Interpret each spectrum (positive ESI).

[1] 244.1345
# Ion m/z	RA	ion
244.135	100	precursor
138.092	83	C8H12NO+
107.050	41	C7H7O+
ID: Likely formula C15H17NO2 ([M+H]+, ion C15H18NO2+). Elutes at 243 s.

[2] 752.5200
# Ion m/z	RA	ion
133.087	100	C6H13O3+
277.218	73	C18H29O2+
233.191	45	C16H25O+
177.113	25	C8H17O4+
165.092	18	C10H13O2+
121.066	18	C8H9O+
147.081	18	C10H11O+
131.071	13	C6H11O3+
259.208	9	C18H27O+
149.097	6	C10H13O+
221.139	5	C10H21O5+
321.245	5	C20H33O3+
209.119	5	C12H17O3+
163.114	5
167.108	4	C10H15O2+
275.238	4
175.098	4
735.506	4
117.093	4
231.175	3
211.133	3
567.383	3
659.477	2
540.354	2
273.853	2
323.999	2
611.669	2
413.172	2
ID: Likely formula C38H70O13 ([M+NH4]+, ion C38H74NO13+). Elutes at 340 s.
Possible structures for C38H70O13 [M+NH4]+ (probability): CC(C)(C)CC(C)(C)c1ccc(OCCOCCOCCOCCOCCOCCOCCOCCOCCOCCOCCOCCO)cc1 0.48 | CCCCCCCCc1ccc(OCCOCCOCCOCCOCCOCCOCCOCCOCCOCCOCCOCCO)cc1 0.12 | not listed 0.40

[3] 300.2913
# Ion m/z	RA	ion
282.281	100	C18H36NO+ loss of H2O
300.292	76	precursor
223.113	16
269.268	10
252.271	6	C17H34N+ loss of CH4O2
223.880	4
126.025	3
200.054	3
105.070	3
223.898	3
144.997	3
95.870	3
137.159	3
ID: Likely formula C18H37NO2 ([M+H]+, ion C18H38NO2+). Elutes at 513 s.

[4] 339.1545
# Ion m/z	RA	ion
233.112	100	C13H17N2S+
339.154	41	precursor
107.050	10	C7H7O+
151.033	4
ID: Likely formula C20H22N2OS ([M+H]+, ion C20H23N2OS+). Elutes at 539 s.

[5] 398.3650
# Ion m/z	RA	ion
398.365	100	precursor
338.343	31	C22H44NO+ loss of C2H4O2
312.326	2
327.285	2
288.260	1
282.969	1
213.056	1
352.921	1
141.007	1
351.933	1
166.155	1
194.240	1
216.020	1
303.818	1
130.103	1
151.017	1
130.119	1
215.774	1
97.012	1
ID: Composition C24H48NO3+; not identified further. Elutes at 826 s.

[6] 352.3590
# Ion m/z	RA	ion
352.360	100	precursor
270.280	26	C17H36NO+ loss of C6H10
266.240	1
340.779	1
160.040	1
134.842	1
298.949	1
ID: Composition C23H46NO+; not identified further. Elutes at 838 s.
Possible structures for C23H45NO [M+H]+ (probability): N-cyclohexylheptadecanamide, CCCCCCCCCCCCCCCCC(=O)NC1CCCCC1 0.11 | not listed 0.89

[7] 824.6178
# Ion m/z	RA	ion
164.009	100	C2H8NNaO4P+
683.599	85	C43H80NaO4+
661.617	81	C43H81O4+
120.967	54
781.576	22	C43H83NaO8P+ loss of C2H5N
824.613	8	precursor
441.240	7	C21H39NaO6P+
184.075	6
145.999	6	C2H6NNaO3P+
701.609	4	C43H82NaO5+
517.330	3
499.319	3
265.252	3
95.086	2
765.589	2
ID: Composition C45H88NNaO8P+; not identified further. Likely class: Glycerophospholipids. Elutes at 1474 s.

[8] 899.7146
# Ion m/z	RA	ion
899.715	100	precursor
549.491	12	C35H65O4+
571.473	10	C35H64NaO4+
643.473	8	C41H64NaO4+
351.232	7	C22H32NaO2+
645.490	7
671.505	6	C43H68NaO4+
617.458	5	C39H62NaO4+
99.967	4
621.492	3	C41H65O4+
623.507	3	C41H67O4+
649.524	3	C43H69O4+
595.477	2	C39H63O4+
95.086	1	C7H11+
109.102	1	C8H13+
99.974	1
237.224	1	C16H29O+
97.102	1	C7H13+
135.118	1	C10H15+
211.207	1	C14H27O+
121.102	1	C9H13+
123.118	1	C9H15+
91.055	1	C7H7+
265.255	1	C18H33O+
239.239	1	C16H31O+
ID: Tentative composition C57H96NaO6+. Elutes at 1623 s.

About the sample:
Sample origin: Homo sapiens
MS platform: LTQ Orbitrap Velos
Study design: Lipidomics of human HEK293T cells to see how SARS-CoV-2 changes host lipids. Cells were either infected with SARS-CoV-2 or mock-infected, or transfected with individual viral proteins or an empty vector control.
This injection: time: 48 h; treatment: viral protein NSP1 plasmid; strain: HEK293T; material: cells
Data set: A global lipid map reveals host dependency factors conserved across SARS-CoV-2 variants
